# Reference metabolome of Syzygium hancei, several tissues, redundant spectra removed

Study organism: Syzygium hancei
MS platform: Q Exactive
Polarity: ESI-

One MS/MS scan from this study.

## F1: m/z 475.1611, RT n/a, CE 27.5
313.1083:999 "C18H17O5- loss of C6H10O5"
119.0503:666 "C8H7O-"
193.0507:489 "C10H9O4-"
178.0272:230 "C9H6O4-•"
93.0347:138 "C6H5O-"
150.0324:94
314.1117:92
475.1609:59 "C24H27O10- precursor"
ID: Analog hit: naringenin-7-O-glucoside | O=C1CC(c2ccc(O)cc2)Oc2cc(OC3OC(CO)C(O)C(O)C3O)cc(O)c21 | [M-H]- | delta +42.0470 | +C3H6. Ion C24H27O10-, neutral C24H28O10. The link is tentative.
